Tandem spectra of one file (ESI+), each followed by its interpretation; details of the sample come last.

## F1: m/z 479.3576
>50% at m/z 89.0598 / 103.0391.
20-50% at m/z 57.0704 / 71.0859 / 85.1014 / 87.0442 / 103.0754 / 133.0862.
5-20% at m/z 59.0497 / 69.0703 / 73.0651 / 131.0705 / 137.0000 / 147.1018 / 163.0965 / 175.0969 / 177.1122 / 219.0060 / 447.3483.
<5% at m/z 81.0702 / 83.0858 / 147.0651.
Ion C25H51O8+, likely [M+H]+ of C25H50O8; structure open. Observed at 7.3 min.
Possible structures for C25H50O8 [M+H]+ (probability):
  CCCCCCCCCCCCCOCCOCCOCCOCCOCCOCC(=O)O, p=10%
  CCCCCCCCCCCCCOC(=O)COCCOCCOCCOCCOCCO (in silico), p=4%
  something else, p=86%

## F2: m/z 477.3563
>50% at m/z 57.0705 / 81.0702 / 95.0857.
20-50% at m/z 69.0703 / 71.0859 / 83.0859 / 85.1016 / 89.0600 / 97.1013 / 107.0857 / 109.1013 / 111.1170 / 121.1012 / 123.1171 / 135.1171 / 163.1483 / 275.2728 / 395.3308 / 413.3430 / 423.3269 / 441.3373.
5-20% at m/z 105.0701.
Ion C29H49O5+, likely [M+H]+ of C29H48O5; structure open. Observed at 7.3 min.

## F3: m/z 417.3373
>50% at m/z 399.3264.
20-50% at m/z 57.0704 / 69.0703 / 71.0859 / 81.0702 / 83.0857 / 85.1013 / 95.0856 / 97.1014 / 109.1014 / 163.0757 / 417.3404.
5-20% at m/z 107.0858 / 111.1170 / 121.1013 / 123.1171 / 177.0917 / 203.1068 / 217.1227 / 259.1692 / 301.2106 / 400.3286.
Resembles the [M+H-H2O]+ spectrum of 7alpha-Hydroxycholesterol (CC(C)CCCC(C)C1CCC2C3C(O)C=C4CC(O)CCC4(C)C3CCC12C, m/z 385.3465); the precursor differs by +O2. That gives C27H45O3+. The scaffold is a hypothesis. Observed at 7.4 min.

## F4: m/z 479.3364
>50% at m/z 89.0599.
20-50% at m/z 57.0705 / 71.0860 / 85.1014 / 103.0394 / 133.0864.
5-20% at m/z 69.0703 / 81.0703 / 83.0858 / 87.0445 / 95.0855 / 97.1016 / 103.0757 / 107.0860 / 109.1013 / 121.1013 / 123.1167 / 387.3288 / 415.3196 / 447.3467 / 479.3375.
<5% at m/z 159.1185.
Ion formula C28H47O6+; adduct and structure open. Observed at 7.5 min.

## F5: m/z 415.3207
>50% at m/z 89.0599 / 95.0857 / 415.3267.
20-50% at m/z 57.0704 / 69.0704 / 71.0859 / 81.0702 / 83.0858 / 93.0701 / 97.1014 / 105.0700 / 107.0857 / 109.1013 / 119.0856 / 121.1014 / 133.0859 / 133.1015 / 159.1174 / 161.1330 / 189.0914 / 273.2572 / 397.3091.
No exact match. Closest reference: cholestan-6-oxo-3,5-diol (LMST01010126), CC(C)CCCC(C)C1CCC2C3CC(=O)C4(O)CC(O)CCC4(C)C3CCC12C ([M+H-H2O]+ 401.3414), shifted by +13.9793 (+O -H2). Ion formula C27H43O3+. The formula is firmer than the structure. Observed at 7.5 min.

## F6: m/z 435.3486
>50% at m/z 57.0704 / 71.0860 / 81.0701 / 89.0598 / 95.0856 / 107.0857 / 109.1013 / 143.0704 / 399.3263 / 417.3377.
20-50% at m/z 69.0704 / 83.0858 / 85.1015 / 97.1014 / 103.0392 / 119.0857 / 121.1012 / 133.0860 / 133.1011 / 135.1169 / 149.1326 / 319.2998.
Ion formula C27H47O4+; adduct and structure open. Observed at 7.5 min.
Possible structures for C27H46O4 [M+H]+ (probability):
  cholest-7-en-3beta,5alpha,6alpha,9alpha-tetrol, CC(C)CCCC(C)C1CCC2C3=CC(O)C4(O)CC(O)CCC4(C)C3(O)CCC21C, p=5%
  CC(C)CCCC(C)C1CCC2C3CC(=O)OC4(O)CC(O)CCC4(C)C3CCC12C (in silico), p=4%
  CC(C)CCCC(C)C1CCC2C3OC(=O)CC4C(O)C(O)CCC4(C)C3CCC12C, p=4%
  something else, p=87%

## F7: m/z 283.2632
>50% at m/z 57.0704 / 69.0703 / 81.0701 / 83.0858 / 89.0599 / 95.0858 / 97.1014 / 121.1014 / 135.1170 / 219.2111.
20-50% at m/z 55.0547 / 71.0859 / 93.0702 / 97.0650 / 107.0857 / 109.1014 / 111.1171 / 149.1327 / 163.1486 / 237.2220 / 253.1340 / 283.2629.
[M+H]+ of C18H34O2. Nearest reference: FA 18:1; the fit is partial. Observed at 7.6 min.

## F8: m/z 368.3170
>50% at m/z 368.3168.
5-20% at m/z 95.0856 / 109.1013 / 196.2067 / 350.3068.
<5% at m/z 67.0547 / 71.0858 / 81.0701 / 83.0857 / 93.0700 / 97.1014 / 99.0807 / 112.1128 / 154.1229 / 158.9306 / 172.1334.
Ion formula C22H42NO3+; adduct and structure open. Observed at 7.6 min.

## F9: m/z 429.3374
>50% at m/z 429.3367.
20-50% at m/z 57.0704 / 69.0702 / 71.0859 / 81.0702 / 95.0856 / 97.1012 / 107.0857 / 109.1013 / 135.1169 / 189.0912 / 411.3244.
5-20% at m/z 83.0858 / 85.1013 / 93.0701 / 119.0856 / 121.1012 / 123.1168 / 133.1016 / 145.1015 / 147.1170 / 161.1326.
C28H44O3, [M+H]+: Ergosterol peroxide or an isomer (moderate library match). C(C)(C=CC(C)C1CCC2C1(C)CCC1C23C=CC2(CC(O)CCC12C)OO3)C(C)C. Observed at 7.7 min.

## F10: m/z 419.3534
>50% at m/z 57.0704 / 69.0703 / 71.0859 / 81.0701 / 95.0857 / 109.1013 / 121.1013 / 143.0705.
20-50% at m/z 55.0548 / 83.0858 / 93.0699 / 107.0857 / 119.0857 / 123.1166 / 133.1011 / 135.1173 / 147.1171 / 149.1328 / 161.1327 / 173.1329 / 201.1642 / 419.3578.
Ion formula C27H47O3+; adduct and structure open. Observed at 7.7 min.

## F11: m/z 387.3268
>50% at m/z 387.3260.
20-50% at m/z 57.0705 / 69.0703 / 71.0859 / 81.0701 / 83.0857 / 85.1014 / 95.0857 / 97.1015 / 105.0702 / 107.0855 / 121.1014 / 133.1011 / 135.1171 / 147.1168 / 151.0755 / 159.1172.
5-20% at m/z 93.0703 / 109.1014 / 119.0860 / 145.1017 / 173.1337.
Tentative composition C26H43O2+. Observed at 7.7 min.

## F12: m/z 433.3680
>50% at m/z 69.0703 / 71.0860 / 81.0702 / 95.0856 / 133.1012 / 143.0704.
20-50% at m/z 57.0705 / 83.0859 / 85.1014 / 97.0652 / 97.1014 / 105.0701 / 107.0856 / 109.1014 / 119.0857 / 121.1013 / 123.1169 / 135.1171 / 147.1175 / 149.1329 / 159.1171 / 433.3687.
Ion formula C28H49O3+; adduct and structure open. Observed at 7.7 min.

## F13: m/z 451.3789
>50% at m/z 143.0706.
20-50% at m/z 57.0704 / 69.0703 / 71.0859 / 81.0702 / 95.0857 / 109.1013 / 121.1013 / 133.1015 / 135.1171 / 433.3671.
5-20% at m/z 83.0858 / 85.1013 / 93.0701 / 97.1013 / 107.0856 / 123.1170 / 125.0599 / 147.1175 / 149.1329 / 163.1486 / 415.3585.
Level 4: C28H51O4+. Observed at 7.7 min.

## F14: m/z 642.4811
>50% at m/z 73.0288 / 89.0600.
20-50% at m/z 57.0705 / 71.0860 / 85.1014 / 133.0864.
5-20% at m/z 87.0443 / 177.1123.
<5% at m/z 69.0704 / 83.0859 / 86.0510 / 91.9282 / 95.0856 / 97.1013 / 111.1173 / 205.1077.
Ion C32H68NO11+, likely [M+NH4]+ of C32H64O11; structure open. Observed at 7.7 min.
Possible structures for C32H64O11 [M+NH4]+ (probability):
  CCCCCCCCCCCCCOCCOCCOCCOCCOCCOCCOCCOCCOCCOC=O (in silico), p=15%
  CCCCCCCCCCCCCOCCOCCOCCOCCOCCOCCOCCOCCOCCC(=O)O, p=5%
  something else, p=80%

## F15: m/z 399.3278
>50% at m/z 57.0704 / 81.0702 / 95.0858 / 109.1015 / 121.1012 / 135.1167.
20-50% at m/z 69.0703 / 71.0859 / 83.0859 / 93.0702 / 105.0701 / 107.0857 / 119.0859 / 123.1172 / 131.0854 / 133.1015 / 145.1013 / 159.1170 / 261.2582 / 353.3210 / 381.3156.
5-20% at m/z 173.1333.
Tentative composition C27H43O2+. Observed at 7.8 min.

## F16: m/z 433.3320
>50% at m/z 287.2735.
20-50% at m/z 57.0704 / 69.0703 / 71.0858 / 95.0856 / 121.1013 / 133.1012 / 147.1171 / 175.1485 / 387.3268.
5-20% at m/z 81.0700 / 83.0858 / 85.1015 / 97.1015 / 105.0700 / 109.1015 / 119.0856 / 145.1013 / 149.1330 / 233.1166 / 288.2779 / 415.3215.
Tentative composition C27H45O4+. Observed at 7.9 min.

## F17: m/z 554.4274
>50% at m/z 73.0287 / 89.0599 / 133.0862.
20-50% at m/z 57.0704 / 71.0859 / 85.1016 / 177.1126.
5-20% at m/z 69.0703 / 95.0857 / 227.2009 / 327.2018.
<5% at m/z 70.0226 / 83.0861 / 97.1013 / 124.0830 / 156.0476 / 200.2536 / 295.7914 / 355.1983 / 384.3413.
Ion C28H60NO9+, likely [M+NH4]+ of C28H56O9; structure open. Observed at 7.9 min.
Possible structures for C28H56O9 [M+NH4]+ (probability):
  CCCCCCCCCCCCCC(=O)OCCOCCOCCOCCOCCOCCOCCO, p=25%
  something else, p=75%

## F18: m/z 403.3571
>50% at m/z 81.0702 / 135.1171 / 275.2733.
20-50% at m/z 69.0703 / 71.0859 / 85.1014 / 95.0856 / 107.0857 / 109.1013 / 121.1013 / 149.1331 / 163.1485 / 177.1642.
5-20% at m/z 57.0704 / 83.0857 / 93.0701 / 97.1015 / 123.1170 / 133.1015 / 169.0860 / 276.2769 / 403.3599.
Ion formula C27H47O2+; adduct and structure open. Observed at 8.1 min.

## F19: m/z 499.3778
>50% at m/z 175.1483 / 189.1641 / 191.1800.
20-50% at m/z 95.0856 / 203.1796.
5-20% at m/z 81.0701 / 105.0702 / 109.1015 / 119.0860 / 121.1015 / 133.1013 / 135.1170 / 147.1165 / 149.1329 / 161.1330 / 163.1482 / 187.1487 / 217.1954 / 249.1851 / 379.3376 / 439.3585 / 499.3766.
Ion formula C32H51O4+; adduct and structure open. Observed at 8.2 min.

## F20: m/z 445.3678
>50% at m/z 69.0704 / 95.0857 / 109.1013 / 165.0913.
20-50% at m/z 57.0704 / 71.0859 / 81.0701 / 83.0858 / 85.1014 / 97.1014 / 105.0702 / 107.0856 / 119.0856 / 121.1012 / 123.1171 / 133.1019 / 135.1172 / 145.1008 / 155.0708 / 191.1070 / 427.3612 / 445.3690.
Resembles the [M+H]+ spectrum of Cholestan-3-One (CC(C)CCCC(C)C1CCC2C3CCC4CC(=O)CCC4(C)C3CCC12C, m/z 387.3621); the precursor differs by +C2H2O2. Formula C29H48O3, [M+H]+. The formula is firmer than the structure. Observed at 8.2 min.

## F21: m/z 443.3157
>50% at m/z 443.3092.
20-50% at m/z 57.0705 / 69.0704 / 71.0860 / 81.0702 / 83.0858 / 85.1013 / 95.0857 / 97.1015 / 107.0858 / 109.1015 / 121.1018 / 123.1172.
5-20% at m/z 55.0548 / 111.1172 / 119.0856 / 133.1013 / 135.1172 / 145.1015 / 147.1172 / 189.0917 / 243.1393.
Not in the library, but it fragments like Ergosterol peroxide (CC(C)C(C)C=CC(C)C1CCC2C1(C)CCC1C23C=CC2(CC(O)CCC12C)OO3) offset by +13.9793 = +O -H2. So [M+H]+ of C28H42O4. The formula is firmer than the structure. Observed at 8.2 min.

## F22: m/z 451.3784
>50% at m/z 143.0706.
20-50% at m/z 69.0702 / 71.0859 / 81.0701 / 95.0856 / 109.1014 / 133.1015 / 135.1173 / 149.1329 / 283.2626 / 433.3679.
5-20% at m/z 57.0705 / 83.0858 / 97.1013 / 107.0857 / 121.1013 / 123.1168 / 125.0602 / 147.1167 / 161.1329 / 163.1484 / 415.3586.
Formula only (level 4): ion C28H51O4+; adduct uncertain. Observed at 8.3 min.

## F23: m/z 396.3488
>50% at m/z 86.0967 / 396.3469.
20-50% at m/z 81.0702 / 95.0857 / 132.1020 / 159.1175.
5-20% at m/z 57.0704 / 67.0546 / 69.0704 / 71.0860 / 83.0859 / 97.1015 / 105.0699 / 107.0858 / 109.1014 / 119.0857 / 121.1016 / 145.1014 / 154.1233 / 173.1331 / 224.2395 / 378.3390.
[M+H]+ of C24H45NO3. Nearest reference: FA 18:1 amide of leucine; the fit is partial. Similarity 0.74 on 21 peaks. Observed at 8.3 min.

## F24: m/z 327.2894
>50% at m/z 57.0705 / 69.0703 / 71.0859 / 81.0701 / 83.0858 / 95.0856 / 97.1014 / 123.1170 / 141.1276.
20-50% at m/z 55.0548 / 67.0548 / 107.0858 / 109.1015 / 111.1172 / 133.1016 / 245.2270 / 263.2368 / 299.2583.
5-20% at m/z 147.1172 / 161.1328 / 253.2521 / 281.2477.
Ion formula C20H39O3+; adduct and structure open. Observed at 8.4 min.

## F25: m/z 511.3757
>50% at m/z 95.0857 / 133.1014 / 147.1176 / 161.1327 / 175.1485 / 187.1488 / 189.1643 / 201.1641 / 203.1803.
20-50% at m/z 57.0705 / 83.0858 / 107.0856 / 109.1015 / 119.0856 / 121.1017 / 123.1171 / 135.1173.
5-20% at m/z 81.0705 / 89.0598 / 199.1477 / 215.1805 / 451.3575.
Ion formula C33H51O4+; adduct and structure open. Likely class: Prenol lipids. Observed at 8.7 min.

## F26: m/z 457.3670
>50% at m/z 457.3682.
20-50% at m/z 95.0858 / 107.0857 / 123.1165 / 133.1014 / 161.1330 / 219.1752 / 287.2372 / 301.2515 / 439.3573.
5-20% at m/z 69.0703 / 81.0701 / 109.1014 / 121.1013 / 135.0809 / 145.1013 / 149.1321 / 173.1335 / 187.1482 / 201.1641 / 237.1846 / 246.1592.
Ion C30H49O3+, likely [M+H]+ of C30H48O3; structure open. Observed at 9.1 min.

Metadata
Species: Homo sapiens
Instrument: Q Exactive
Study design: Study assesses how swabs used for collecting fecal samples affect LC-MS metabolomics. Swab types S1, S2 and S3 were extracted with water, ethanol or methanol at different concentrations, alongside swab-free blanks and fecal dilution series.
Material: feces
Method: C18 RP-UHPLC Q Exactive positive
Swab type: S3
Extract: 50% ethanol
Data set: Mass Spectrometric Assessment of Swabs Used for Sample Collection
Tags: Swab, metabolomics, GNPS, feces
